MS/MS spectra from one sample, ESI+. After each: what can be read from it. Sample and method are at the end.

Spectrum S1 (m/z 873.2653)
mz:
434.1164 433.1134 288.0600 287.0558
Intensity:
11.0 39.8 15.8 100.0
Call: Ion formula C38H49O23+; adduct and structure open. Class: Flavonoids. (p = 1.00). RT 187 s.
Peak formulas, by exact mass: 287.0558 C15H11O6+; 433.1134 C21H21O10+

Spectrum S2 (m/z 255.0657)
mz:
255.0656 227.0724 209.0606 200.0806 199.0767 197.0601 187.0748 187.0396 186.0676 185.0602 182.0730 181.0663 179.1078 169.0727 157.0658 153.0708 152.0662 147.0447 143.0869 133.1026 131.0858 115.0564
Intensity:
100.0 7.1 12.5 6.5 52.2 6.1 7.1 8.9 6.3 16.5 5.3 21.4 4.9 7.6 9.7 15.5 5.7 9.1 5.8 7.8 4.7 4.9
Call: Ion formula C15H11O4+; adduct and structure open. (p = 1.00). RT 188 s.
Peak formulas, by exact mass: 147.0447 C9H7O2+; 153.0708 C12H9+; 157.0658 C11H9O+ loss of C4H2O3; 181.0663 C13H9O+ loss of C2H2O3; 182.0730 C13H10O+•; 185.0602 C12H9O2+ loss of C3H2O2; 186.0676 C12H10O2+•; 187.0396 C11H7O3+ loss of C4H4O; 197.0601 C13H9O2+ loss of C2H2O2; 199.0767 C13H11O2+ loss of C2O2; 209.0606 C14H9O2+ loss of CH2O2; 227.0724 C14H11O3+ loss of CO; 255.0656 C15H11O4+ (precursor)
Possible structures for C15H10O4 [M+H]+ (probability): Chrysophanic acid, Cc1cc(O)c2c(c1)C(=O)c1cccc(O)c1C2=O 8%; Daidzein, O=c1c(-c2ccc(O)cc2)coc2cc(O)ccc12 3%; something else 89%

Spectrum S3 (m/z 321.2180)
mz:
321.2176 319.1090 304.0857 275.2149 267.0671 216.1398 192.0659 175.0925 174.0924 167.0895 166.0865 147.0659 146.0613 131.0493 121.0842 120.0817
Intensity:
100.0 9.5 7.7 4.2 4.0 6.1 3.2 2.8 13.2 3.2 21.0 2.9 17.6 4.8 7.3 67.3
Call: Ion C18H29N2O3+, likely [M+H]+ of C18H28N2O3; structure open. Class: Carboxylic acids and derivatives. (p = 0.89). RT 199 s.
Peak formulas, by exact mass: 120.0817 C8H10N+; 131.0493 C9H7O+; 146.0613 C9H8NO+; 166.0865 C9H12NO2+; 174.0924 C11H12NO+; 192.0659 C10H10NO3+; 216.1398 C14H18NO+; 275.2149 C17H27N2O+ loss of CH2O2; 321.2176 C18H29N2O3+ (precursor)
Possible structures for C18H28N2O3 [M+H]+ (probability): 2-(octylcarbamoylamino)-3-phenylpropanoic acid, CCCCCCCCNC(=O)NC(Cc1ccccc1)C(=O)O 9%; 2-(2-ethylhexylcarbamoylamino)-3-phenylpropanoic acid, CCCCC(CC)CNC(=O)NC(Cc1ccccc1)C(=O)O 7%; something else 84%

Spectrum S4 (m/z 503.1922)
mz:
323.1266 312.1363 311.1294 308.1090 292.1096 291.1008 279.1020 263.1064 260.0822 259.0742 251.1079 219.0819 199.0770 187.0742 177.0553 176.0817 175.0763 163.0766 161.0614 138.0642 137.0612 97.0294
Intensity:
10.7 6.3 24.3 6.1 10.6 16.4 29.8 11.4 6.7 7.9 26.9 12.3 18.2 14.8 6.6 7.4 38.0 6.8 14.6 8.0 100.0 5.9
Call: Ion formula C26H31O10+; adduct and structure open. Class: 2-arylbenzofuran flavonoids. (p = 1.00). RT 202 s.
Peak formulas, by exact mass: 97.0294 C5H5O2+; 137.0612 C8H9O2+; 161.0614 C10H9O2+; 163.0766 C10H11O2+; 175.0763 C11H11O2+; 177.0553 C10H9O3+; 199.0770 C13H11O2+; 219.0819 C16H11O+; 251.1079 C17H15O2+; 279.1020 C18H15O3+; 292.1096 C19H16O3+•; 311.1294 C19H19O4+

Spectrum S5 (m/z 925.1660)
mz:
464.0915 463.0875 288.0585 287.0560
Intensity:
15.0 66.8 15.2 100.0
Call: Ion formula C42H37O24+; adduct and structure open. (p = 0.98). RT 205 s.
Peak formulas, by exact mass: 287.0560 C15H11O6+; 463.0875 C21H19O12+

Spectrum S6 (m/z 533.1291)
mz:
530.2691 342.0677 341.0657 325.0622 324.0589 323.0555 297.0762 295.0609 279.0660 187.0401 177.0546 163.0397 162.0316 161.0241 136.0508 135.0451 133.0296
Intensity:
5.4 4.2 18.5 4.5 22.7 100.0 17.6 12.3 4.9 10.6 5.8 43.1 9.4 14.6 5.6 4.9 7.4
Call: Ion C25H25O13+, likely [M+H]+ of C25H24O13; structure open. (p = 0.91). RT 206 s.
Peak formulas, by exact mass: 133.0296 C8H5O2+; 135.0451 C8H7O2+; 161.0241 C9H5O3+; 163.0397 C9H7O3+; 187.0401 C11H7O3+; 279.0660 C17H11O4+; 295.0609 C17H11O5+; 297.0762 C17H13O5+; 323.0555 C18H11O6+; 341.0657 C18H13O7+
Possible structures for C25H24O13 [M+H]+ (probability): O=C(C=Cc1ccc2c(c1)OC(C(=O)O)C(c1ccc(O)c(O)c1)O2)OC1CC(O)(C(=O)O)CC(O)C1O (in silico) 19%; O=C(O)CC1OCC(O)C(O)C1OC(=O)C1=Cc2cc(O)c(O)cc2C(c2ccc(O)c(O)c2)C1C(=O)O 3%; something else 78%

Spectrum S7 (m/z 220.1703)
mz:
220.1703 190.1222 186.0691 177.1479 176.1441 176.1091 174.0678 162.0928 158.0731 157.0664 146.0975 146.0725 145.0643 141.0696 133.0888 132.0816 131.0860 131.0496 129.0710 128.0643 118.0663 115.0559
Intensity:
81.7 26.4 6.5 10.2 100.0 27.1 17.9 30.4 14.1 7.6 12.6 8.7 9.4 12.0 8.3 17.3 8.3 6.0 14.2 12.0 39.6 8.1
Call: Ion C14H22NO+, likely [M+H]+ of C14H21NO; structure open. (p = 0.91). RT 209 s.
Peak formulas, by exact mass: 115.0559 C9H7+; 118.0663 C8H8N+; 131.0860 C10H11+ loss of C4H11NO; 132.0816 C9H10N+ loss of C5H12O; 146.0975 C10H12N+ loss of C4H10O; 162.0928 C10H12NO+ loss of C4H10; 176.1091 C11H14NO+ loss of C3H8; 176.1441 C12H18N+ loss of C2H4O; 220.1703 C14H22NO+ (precursor)
Possible structures for C14H21NO [M+H]+ (probability): 4-(4-butylphenyl)morpholine, CCCCc1ccc(N2CCOCC2)cc1 14%; 4-[4-(2-methylpropyl)phenyl]morpholine, CC(C)Cc1ccc(N2CCOCC2)cc1 5%; 4-[3-(2-methylpropyl)phenyl]morpholine, CC(C)Cc1cccc(N2CCOCC2)c1 4%; something else 77%

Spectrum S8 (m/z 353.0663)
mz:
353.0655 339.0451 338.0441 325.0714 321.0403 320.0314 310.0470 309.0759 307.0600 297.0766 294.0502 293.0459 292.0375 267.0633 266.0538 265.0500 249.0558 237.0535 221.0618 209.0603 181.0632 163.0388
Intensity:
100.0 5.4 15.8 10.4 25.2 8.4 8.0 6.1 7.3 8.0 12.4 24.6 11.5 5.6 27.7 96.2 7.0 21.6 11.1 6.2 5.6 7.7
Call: Ion C19H13O7+, likely [M+H]+ of C19H12O7; structure open. (p = 0.97). RT 210 s.
Peak formulas, by exact mass: 209.0603 C14H9O2+; 221.0618 C15H9O2+; 249.0558 C16H9O3+; 265.0500 C16H9O4+ loss of C3H4O3; 293.0459 C17H9O5+ loss of C2H4O2; 297.0766 C17H13O5+ loss of C2O2; 309.0759 C18H13O5+ loss of CO2; 325.0714 C18H13O6+ loss of CO; 338.0441 C18H10O7+•; 353.0655 C19H13O7+ (precursor)

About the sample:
Organism: Ceratotherium simum simum
MS platform: maXis
Study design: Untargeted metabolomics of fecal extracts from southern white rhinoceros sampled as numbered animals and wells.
This injection: method: C18 RP-UHPLC, positive mode, Bruker maXis Impact; extract: methanol; material: feces
Project: SD Zoo - TheWilds - Maxis
Accession: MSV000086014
